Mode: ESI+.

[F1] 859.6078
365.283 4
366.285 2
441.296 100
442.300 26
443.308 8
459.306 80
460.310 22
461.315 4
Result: Composition C52H84NaO8+; not identified further. It comes off at 340 s.
Assigned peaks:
  441.296 C26H42NaO4+

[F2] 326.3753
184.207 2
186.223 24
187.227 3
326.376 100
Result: [M]+ of C22H48N: Didecyl-dimethylammonium, CCCCCCCCCC[N+](C)(C)CCCCCCCCCC, or an isomer much like it. It comes off at 375 s.
Ranked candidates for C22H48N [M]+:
  Didecyl-dimethylammonium, CCCCCCCCCC[N+](C)(C)CCCCCCCCCC (0.96)
  not listed (0.04)
Assigned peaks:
  184.207 C12H26N+
  186.223 C12H28N+
  326.376 precursor

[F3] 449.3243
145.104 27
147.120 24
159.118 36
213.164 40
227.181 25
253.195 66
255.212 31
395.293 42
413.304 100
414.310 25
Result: C27H46O6, seen as [M+H-H2O]+. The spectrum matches Varanic acid, CC(CCC(O)C(C)C(=O)O)C1CCC2C3C(O)CC4CC(O)CCC4(C)C3CC(O)C12C (MSI level 2). It comes off at 302 s.
Assigned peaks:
  159.118 C12H15+
  213.164 C16H21+
  227.181 C17H23+
  255.212 C19H27+
  395.293 C27H39O2+
  413.304 C27H41O3+

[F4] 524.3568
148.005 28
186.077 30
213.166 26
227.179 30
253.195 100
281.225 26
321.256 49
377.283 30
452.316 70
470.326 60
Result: Level 3: related to the [M+H]+ ion of Varanic acid, CC(CCC(O)C(C)C(=O)O)C1CCC2C3C(O)CC4CC(O)CCC4(C)C3CC(O)C12C, with +C2H3NO (+57.0215 Da). Ion C29H50NO7+, neutral C29H49NO7. Treat the relationship as a lead only. It comes off at 279 s.
Assigned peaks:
  213.166 C16H21+
  227.179 C17H23+
  253.195 C19H25+
  281.225 C21H29+
  452.316 C29H42NO3+
  470.326 C29H44NO4+

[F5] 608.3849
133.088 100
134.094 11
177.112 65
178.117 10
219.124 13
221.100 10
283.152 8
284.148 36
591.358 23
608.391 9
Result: Composition C26H58NO14+; not identified further. Likely class: Organooxygen compounds. It comes off at 197 s.
Assigned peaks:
  133.088 C6H13O3+
  177.112 C8H17O4+
  219.124 C10H19O5+
  283.152 C22H19+
  284.148 C14H22NO5+
  591.358 C26H55O14+
  608.391 precursor

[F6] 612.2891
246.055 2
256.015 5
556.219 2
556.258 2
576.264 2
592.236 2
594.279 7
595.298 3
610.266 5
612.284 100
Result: Best formula C35H41F3NO3P as [M+H]+; not identified further. It comes off at 268 s.
Assigned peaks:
  556.219 C31H34F3NO3P+
  612.284 precursor

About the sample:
Source given for the study: animalia
Mass spectrometer: maXis
Preparation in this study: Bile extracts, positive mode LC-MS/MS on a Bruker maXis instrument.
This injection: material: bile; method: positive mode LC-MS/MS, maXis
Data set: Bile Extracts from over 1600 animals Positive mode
Keywords: Bile Acids, Animals, Bile Salts
Accession: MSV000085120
